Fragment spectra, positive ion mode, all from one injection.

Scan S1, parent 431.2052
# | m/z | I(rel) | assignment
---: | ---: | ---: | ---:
1 | 403.1460 | 13 | 
2 | 385.1350 | 3 | 
3 | 297.1322 | 3 | 
4 | 134.0680 | 5 | 
5 | 133.0647 | 100 | C9H9O+
6 | 129.0546 | 3 | 
7 | 111.0440 | 4 | 
Annotation: Ion C24H31O7+, likely [M+H]+ of C24H30O7; structure open. Class: Benzene and substituted derivatives. Confidence 0.90. Observed at 5.2 min.

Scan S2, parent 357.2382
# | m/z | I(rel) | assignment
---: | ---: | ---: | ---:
1 | 357.2382 | 15 | precursor
2 | 339.2278 | 4 | 
3 | 321.2168 | 8 | 
4 | 294.2040 | 4 | 
5 | 293.2216 | 7 | 
6 | 275.2112 | 3 | 
7 | 147.1127 | 13 | C6H15N2O2+
8 | 130.0862 | 36 | C6H12NO2+
9 | 129.1021 | 13 | C6H13N2O+
10 | 84.0808 | 100 | C5H10N+
Annotation: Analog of FA 11:1 amide of lysine; mass difference +43.9898, +CO2. That gives C18H32N2O5 ([M+H]+). Most simply a carboxyl group added, position undetermined. The formula is firmer than the structure. Observed at 3.9 min.

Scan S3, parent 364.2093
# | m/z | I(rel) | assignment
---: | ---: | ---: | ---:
1 | 364.2097 | 100 | precursor
2 | 323.1279 | 2 | 
3 | 305.1715 | 6 | C16H26NaO4+ loss of C2H5NO
4 | 251.1251 | 21 | C12H20NaO4+ loss of C6H11NO
5 | 233.1140 | 2 | C12H18NaO3+ loss of C6H13NO2
6 | 197.1535 | 3 | C12H21O2+ loss of C6H10NNaO3
7 | 171.1379 | 9 | C10H19O2+ loss of C8H12NNaO3
8 | 154.0838 | 25 | C6H13NNaO2+
9 | 115.1120 | 2 | C7H15O+
10 | 107.0853 | 2 | C8H11+
11 | 95.0854 | 3 | C7H11+
12 | 81.0700 | 4 | C6H9+
13 | 59.0496 | 15 | C3H7O+
14 | 57.0704 | 3 | C4H9+
Annotation: Ion C18H31NNaO5+, likely [M+Na]+ of C18H31NO5; structure open. Class: Carboxylic acids and derivatives. Confidence 0.96. Observed at 5.5 min.

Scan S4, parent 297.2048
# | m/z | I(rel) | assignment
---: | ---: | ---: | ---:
1 | 250.9388 | 18 | 
2 | 232.9281 | 26 | 
3 | 177.1637 | 32 | C13H21+ loss of C4H8O4
4 | 135.1168 | 44 | C10H15+ loss of C7H14O4
5 | 121.1012 | 66 | C9H13+ loss of C8H16O4
6 | 109.1012 | 33 | C8H13+ loss of C9H16O4
7 | 107.0855 | 67 | C8H11+ loss of C9H18O4
8 | 95.0855 | 100 | C7H11+
9 | 93.0699 | 50 | C7H9+
10 | 83.0856 | 15 | C6H11+
11 | 81.0700 | 61 | C6H9+
12 | 79.0544 | 34 | C6H7+
13 | 69.0702 | 21 | C5H9+
14 | 67.0546 | 26 | C5H7+
Annotation: C17H29O4+ fits the precursor and fragments; [M+H]+ of C17H28O4. Structure not assigned. Observed at 6.1 min.

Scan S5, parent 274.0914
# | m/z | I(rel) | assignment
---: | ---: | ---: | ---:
1 | 274.0922 | 6 | precursor
2 | 256.0814 | 20 | C11H14NO6+ loss of H2O
3 | 238.0709 | 55 | C11H12NO5+ loss of 2 H2O
4 | 226.0710 | 18 | C10H12NO5+ loss of CH4O2
5 | 192.0654 | 21 | C10H10NO3+ loss of CH6O4
6 | 164.0706 | 9 | C9H10NO2+ loss of C2H6O5
7 | 154.0499 | 9 | C7H8NO3+ loss of C4H8O4
8 | 142.0498 | 17 | C6H8NO3+ loss of C5H8O4
9 | 130.0498 | 100 | C5H8NO3+ loss of C6H8O4
10 | 127.0389 | 6 | C6H7O3+ loss of C5H9NO4
11 | 114.0549 | 9 | C5H8NO2+ loss of C6H8O5
12 | 109.0284 | 13 | C6H5O2+ loss of C5H11NO5
13 | 97.0284 | 75 | C5H5O2+ loss of C6H11NO5
14 | 84.0444 | 17 | C4H6NO+ loss of C7H10O6
Annotation: Ion formula C11H16NO7+; adduct and structure open. Confidence 0.99. Observed at 0.4 min.
Chance of each structure for C11H17NO8 [M+H-H2O]+: N-Fructosyl pyroglutamate, O=C(O)C1CCC(=O)N1CC1(O)OC(CO)C(O)C1O: 12%; O=C(O)C1CCC(=O)N1CC1(O)OCC(O)C(O)C1O: 7%; O=C(CN1C(=O)CCC1C(=O)O)C(O)C(O)C(O)CO: 4%; something else: 77%

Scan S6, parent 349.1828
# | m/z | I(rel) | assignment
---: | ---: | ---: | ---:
1 | 349.1836 | 100 | precursor
2 | 331.1291 | 2 | 
3 | 320.8990 | 2 | 
4 | 317.1208 | 3 | 
5 | 302.8880 | 5 | 
6 | 291.1407 | 4 | C11H24NaO7+ loss of C3H6O
7 | 275.1098 | 7 | C10H20NaO7+ loss of C4H10O
8 | 262.1338 | 1 | 
9 | 261.1305 | 23 | C10H22NaO6+ loss of C4H8O2
10 | 231.0846 | 1 | C8H16NaO6+ loss of C6H14O2
11 | 217.1047 | 6 | C8H18NaO5+ loss of C6H12O3
12 | 173.0784 | 2 | C6H14NaO4+ loss of C8H16O4
Annotation: Ion C14H30NaO8+, likely [M+Na]+ of C14H30O8; structure open. Confidence 0.99. Observed at 1.9 min.
Chance of each structure for C14H30O8 [M+Na]+: heptaethylene glycol, OCCOCCOCCOCCOCCOCCOCCO: 30%; COCCOCOCCOCCOCCOCOCCOC: 21%; COCC(O)COCCOCCOCCOCC(O)COC (in silico): 3%; something else: 46%

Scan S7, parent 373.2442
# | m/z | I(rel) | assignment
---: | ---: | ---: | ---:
1 | 373.2454 | 100 | precursor
2 | 343.2343 | 45 | C16H31N4O4+ loss of CH2O
3 | 245.1495 | 19 | C11H21N2O4+ loss of C6H12N2O
4 | 158.0813 | 19 | C7H12NO3+
5 | 140.0708 | 6 | C7H10NO2+
6 | 132.1019 | 7 | C6H14NO2+
7 | 129.1024 | 6 | C6H13N2O+
8 | 128.0707 | 7 | C6H10NO2+
9 | 100.0757 | 54 | C5H10NO+
10 | 88.0757 | 28 | C4H10NO+
11 | 86.0965 | 9 | C5H12N+
12 | 84.0809 | 18 | C5H10N+
13 | 70.0654 | 24 | C4H8N+
14 | 58.0656 | 9 | C3H8N+
Annotation: Ion formula C17H33N4O5+; adduct and structure open. Confidence 0.93. Observed at 0.4 min.

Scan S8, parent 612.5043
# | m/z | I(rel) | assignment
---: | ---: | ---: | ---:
1 | 285.2686 | 10 | 
2 | 284.2659 | 45 | 
3 | 283.2625 | 37 | C18H35O2+
4 | 177.1122 | 19 | 
5 | 133.0859 | 48 | 
6 | 117.0911 | 7 | C6H13O2+
7 | 101.0597 | 8 | C5H9O2+
8 | 89.0597 | 100 | 
9 | 87.0441 | 9 | C4H7O2+
10 | 85.1012 | 16 | C6H13+
11 | 73.0651 | 9 | C4H9O+
12 | 73.0286 | 11 | C3H5O2+
13 | 71.0858 | 24 | C5H11+
14 | 57.0703 | 26 | C4H9+
Annotation: Ion C32H70NO9+, likely [M+NH4]+ of C32H66O9; structure open. Confidence 0.93. Observed at 8.4 min.
Chance of each structure for C32H66O9 [M+NH4]+: CCCCCCCCCCCCCCCCOCCOCCOCCOCCOCCOCCOCCOCCO: 43%; something else: 57%

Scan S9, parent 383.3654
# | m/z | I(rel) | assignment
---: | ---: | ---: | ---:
1 | 383.3673 | 100 | precursor
2 | 311.2931 | 27 | 
3 | 196.0854 | 29 | 
4 | 175.1478 | 27 | C13H19+
5 | 174.0728 | 29 | 
6 | 161.1326 | 73 | C12H17+
7 | 149.1324 | 27 | C11H17+
8 | 147.1168 | 73 | C11H15+
9 | 135.1167 | 43 | C10H15+
10 | 121.1011 | 26 | C9H13+
11 | 109.1011 | 49 | C8H13+
12 | 95.0855 | 53 | C7H11+
13 | 81.0700 | 46 | C6H9+
14 | 57.0703 | 32 | C4H9+
Annotation: Ion formula C28H47+; adduct and structure open. Class: Steroids and steroid derivatives. Confidence 1.00. Observed at 8.5 min.
Chance of each structure: Campesterol, CC(C)C(C)CCC(C)C1CCC2C3CC=C4CC(O)CCC4(C)C3CCC12C as [M+H-H2O]+: 26%; 6alpha-hydroxycampestanol, CC(C)C(C)CCC(C)C1CCC2C3CC(O)C4CC(O)CCC4(C)C3CCC12C as [M+H-2H2O]+: 4%; something else: 70%

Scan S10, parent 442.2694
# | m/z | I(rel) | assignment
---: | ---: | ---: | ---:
1 | 442.2699 | 55 | precursor
2 | 425.2430 | 6 | C25H33N2O4+ loss of NH3
3 | 294.2168 | 6 | C16H28N3O2+ loss of C9H8O2
4 | 277.1899 | 8 | C16H25N2O2+ loss of C9H11NO2
5 | 276.2064 | 7 | C16H26N3O+ loss of C9H10O3
6 | 220.1332 | 9 | C13H18NO2+
7 | 207.1209 | 6 | 
8 | 206.1176 | 100 | C12H16NO2+
9 | 205.1336 | 18 | C12H17N2O+
10 | 149.0597 | 5 | C9H9O2+
11 | 112.1120 | 4 | 
12 | 107.0491 | 14 | C7H7O+
13 | 89.0597 | 8 | 
14 | 72.0810 | 45 | C4H10N+
Annotation: Ion C25H36N3O4+, likely [M+H]+ of C25H35N3O4; structure open. Class: Phenols. Confidence 0.96. Observed at 2.9 min.
Chance of each structure for C25H35N3O4 [M+H]+: NCCCCN(CCCNC(=O)CCc1ccc(O)cc1)C(=O)CCc1ccc(O)cc1 (in silico): 17%; O=C(CCc1ccc(O)cc1)NCCCCNCCCNC(=O)CCc1ccc(O)cc1 (in silico): 3%; something else: 80%

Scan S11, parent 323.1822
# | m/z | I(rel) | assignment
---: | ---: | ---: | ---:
1 | 323.1826 | 100 | precursor
2 | 263.1614 | 74 | C14H24NaO3+ loss of C2H4O2
3 | 203.1408 | 5 | C12H20NaO+ loss of C4H8O4
4 | 181.1587 | 20 | C12H21O+ loss of C4H7NaO4
5 | 163.1481 | 5 | C12H19+ loss of C4H9NaO5
6 | 135.1168 | 5 | C10H15+ loss of C6H13NaO5
7 | 123.1169 | 6 | C9H15+
8 | 121.1011 | 6 | C9H13+
9 | 107.0856 | 6 | C8H11+
10 | 95.0855 | 9 | C7H11+
11 | 93.0699 | 6 | C7H9+
12 | 81.0700 | 13 | C6H9+
13 | 67.0545 | 7 | C5H7+
14 | 62.0604 | 70 | 
Annotation: Ion C16H28NaO5+, likely [M+Na]+ of C16H28O5; structure open. Confidence 0.91. Observed at 5.5 min.

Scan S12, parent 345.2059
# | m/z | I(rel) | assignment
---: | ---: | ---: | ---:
1 | 345.2060 | 65 | precursor
2 | 328.1985 | 9 | 
3 | 327.1952 | 100 | C21H27O3+ loss of H2O
4 | 299.1998 | 80 | C20H27O2+ loss of CH2O2
5 | 257.1531 | 9 | C17H21O2+ loss of C4H8O2
6 | 231.1379 | 6 | C15H19O2+ loss of C6H10O2
7 | 229.1222 | 12 | C15H17O2+ loss of C6H12O2
8 | 217.1224 | 8 | C14H17O2+ loss of C7H12O2
9 | 193.1222 | 30 | C12H17O2+ loss of C9H12O2
10 | 187.0753 | 10 | C12H11O2+ loss of C9H18O2
11 | 161.0961 | 7 | C11H13O+ loss of C10H16O3
12 | 123.0440 | 8 | C7H7O2+
13 | 119.0855 | 20 | C9H11+
14 | 89.0597 | 8 | 
Annotation: C21H28O4, [M+H]+: 11-Nor-9-carboxy-.DELTA.9-THC or an isomer (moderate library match). C12C=C(C(=O)O)CCC1C(C)(C)Oc1cc(CCCCC)cc(O)c12. Class: Organoheterocyclic compounds / Benzopyrans. Observed at 6.4 min.

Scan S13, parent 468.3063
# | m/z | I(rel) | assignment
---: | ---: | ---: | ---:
1 | 468.3069 | 100 | precursor
2 | 447.2423 | 11 | 
3 | 422.3011 | 16 | C23H40N3O4+ loss of CH2O2
4 | 156.0769 | 37 | C6H10N3O2+
5 | 133.0859 | 8 | 
6 | 112.0870 | 5 | C5H10N3+
7 | 110.0713 | 63 | C5H8N3+
8 | 109.1011 | 6 | C8H13+
9 | 95.0855 | 4 | C7H11+
10 | 95.0603 | 6 | C5H7N2+
11 | 89.0598 | 16 | 
12 | 87.0441 | 5 | C4H7O2+
13 | 81.0700 | 4 | C6H9+
14 | 67.0546 | 5 | C5H7+
Annotation: Ion C24H42N3O6+, likely [M+H]+ of C24H41N3O6; structure open. Confidence 0.91. Observed at 4.1 min.

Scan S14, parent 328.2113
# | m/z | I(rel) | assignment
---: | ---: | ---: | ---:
1 | 328.2155 | 7 | precursor
2 | 310.2003 | 19 | C17H28NO4+ loss of H2O
3 | 292.1902 | 10 | C17H26NO3+ loss of 2 H2O
4 | 264.1956 | 13 | C16H26NO2+ loss of CH2O2 + H2O
5 | 193.1224 | 14 | C12H17O2+ loss of C5H13NO3
6 | 175.1118 | 7 | C12H15O+ loss of C5H15NO4
7 | 165.1276 | 6 | C11H17O+ loss of C6H13NO4
8 | 147.1168 | 10 | C11H15+ loss of C6H15NO5
9 | 133.1011 | 7 | 
10 | 133.0859 | 8 | 
11 | 118.0862 | 5 | C5H12NO2+
12 | 100.0757 | 100 | C5H10NO+
13 | 89.0597 | 17 | 
14 | 81.0699 | 5 | C6H9+
Annotation: Ion formula C17H30NO5+; adduct and structure open. Confidence 0.98. Observed at 4.7 min.

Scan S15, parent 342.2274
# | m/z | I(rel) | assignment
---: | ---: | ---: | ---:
1 | 324.2167 | 15 | C18H30NO4+ loss of H2O
2 | 278.2110 | 50 | C17H28NO2+ loss of CH2O2 + H2O
3 | 210.1488 | 15 | C12H20NO2+ loss of C6H12O3
4 | 193.1223 | 27 | C12H17O2+ loss of C6H15NO3
5 | 154.0862 | 9 | C8H12NO2+ loss of C10H20O3
6 | 147.1168 | 15 | C11H15+ loss of C7H17NO5
7 | 133.1010 | 13 | 
8 | 132.1019 | 44 | C6H14NO2+
9 | 109.1012 | 7 | C8H13+
10 | 95.0855 | 6 | C7H11+
11 | 86.0965 | 100 | C5H12N+
12 | 85.0285 | 26 | C4H5O2+
13 | 81.0700 | 7 | C6H9+
14 | 69.0701 | 9 | C5H9+
Annotation: Ion C18H32NO5+, likely [M+H]+ of C18H31NO5; structure open. Class: Carboxylic acids and derivatives. Confidence 0.84. Observed at 5.5 min.

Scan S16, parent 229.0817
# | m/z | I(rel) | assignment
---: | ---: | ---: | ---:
1 | 229.0827 | 24 | precursor
2 | 201.0507 | 16 | C7H9N2O5+ loss of C2H4
3 | 183.1126 | 7 | 
4 | 157.0608 | 26 | C6H9N2O3+ loss of C3H4O2
5 | 155.0452 | 5 | C6H7N2O3+ loss of C3H6O2
6 | 139.0865 | 48 | C7H11N2O+ loss of C2H2O4
7 | 116.0706 | 76 | C5H10NO2+ loss of C4H3NO3
8 | 111.0916 | 8 | C6H11N2+ loss of C3H2O5
9 | 111.0553 | 100 | C5H7N2O+ loss of C4H6O4
10 | 86.0965 | 54 | 
11 | 84.9598 | 5 | 
12 | 83.0605 | 6 | C4H7N2+ loss of C5H6O5
13 | 72.0810 | 5 | C4H10N+ loss of C5H3NO5
14 | 70.0654 | 31 | C4H8N+ loss of C5H5NO5
Annotation: Ion C9H13N2O5+, likely [M+H]+ of C9H12N2O5; structure open. Class: Carboxylic acids and derivatives. Confidence 0.84. Observed at 0.7 min.

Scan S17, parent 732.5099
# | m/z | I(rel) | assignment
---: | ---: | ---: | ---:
1 | 282.2504 | 6 | 
2 | 281.2466 | 7 | C18H33O2+
3 | 253.1947 | 9 | C19H25+
4 | 227.2000 | 4 | C14H27O2+
5 | 214.1885 | 5 | 
6 | 213.1849 | 100 | C13H25O2+
7 | 177.1123 | 6 | C8H17O4+
8 | 133.0859 | 22 | 
9 | 95.0855 | 6 | C7H11+
10 | 93.0697 | 5 | C7H9+
11 | 89.0597 | 41 | C4H9O2+
12 | 87.0441 | 9 | C4H7O2+
13 | 73.0287 | 4 | 
14 | 71.0858 | 5 | C5H11+
Annotation: Ion C35H74NO14+, likely [M+NH4]+ of C35H70O14; structure open. Class: Fatty Acyls. Confidence 0.97. Observed at 6.3 min.
Chance of each structure for C35H70O14 [M+NH4]+: CCCCCCCCCCC(=O)OCCOCCOCCOCCOCCOCCOCCOCCOCCOCCOCCOCCO (in silico): 19%; something else: 81%

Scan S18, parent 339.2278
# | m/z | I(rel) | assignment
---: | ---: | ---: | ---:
1 | 339.2277 | 32 | precursor
2 | 294.2249 | 9 | 
3 | 293.2217 | 100 | C17H29N2O2+ loss of CH2O2
4 | 276.2155 | 4 | 
5 | 275.2113 | 48 | C17H27N2O+ loss of CH2O2 + H2O
6 | 258.1849 | 11 | C17H24NO+ loss of CH7NO3
7 | 248.2006 | 11 | C16H26NO+ loss of C2H5NO3
8 | 246.1850 | 4 | 
9 | 165.1022 | 5 | C9H13N2O+ loss of C9H18O3
10 | 163.0864 | 5 | C9H11N2O+ loss of C9H20O3
11 | 150.0913 | 9 | C9H12NO+ loss of C9H19NO3
12 | 138.1276 | 7 | C9H16N+
13 | 138.0913 | 3 | 
14 | 84.0808 | 39 | C5H10N+
Annotation: Ion C18H31N2O4+, likely [M+H]+ of C18H30N2O4; structure open. Confidence 0.75. Observed at 4.4 min.

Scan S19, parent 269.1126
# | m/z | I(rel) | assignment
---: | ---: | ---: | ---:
1 | 269.1122 | 16 | precursor
2 | 228.0545 | 4 | 
3 | 223.1078 | 12 | C11H15N2O3+ loss of CH2O2
4 | 219.0178 | 6 | 
5 | 206.1006 | 5 | 
6 | 205.0972 | 100 | C11H13N2O2+ loss of CH2O2 + H2O
7 | 197.1284 | 11 | C10H17N2O2+ loss of C2O3
8 | 178.0862 | 90 | C10H12NO2+ loss of C2H5NO3
9 | 161.1073 | 42 | C10H13N2+ loss of C2H4O5
10 | 134.0964 | 74 | C9H12N+ loss of C3H5NO5
11 | 130.0864 | 4 | C6H12NO2+ loss of C6H5NO3
12 | 87.0442 | 5 | C4H7O2+ loss of C8H10N2O3
13 | 84.9598 | 5 | 
14 | 84.0809 | 10 | C5H10N+ loss of C7H7NO5
Annotation: Ion C12H17N2O5+, likely [M+H]+ of C12H16N2O5; structure open. Confidence 0.99. Observed at 1.6 min.
Chance of each structure for C12H16N2O5 [M+H]+: NC(CCCCn1c(C=O)ccc1C(=O)O)C(=O)O (in silico): 18%; something else: 82%

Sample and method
Sample origin: Homo sapiens
MS platform: Q Exactive
Study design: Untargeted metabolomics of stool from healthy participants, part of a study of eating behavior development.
Method: C18 RP-UHPLC, Q Exactive, positive mode
Clinical group: healthy
Extract: ethanol-water (9:1)
Material: stool
Study: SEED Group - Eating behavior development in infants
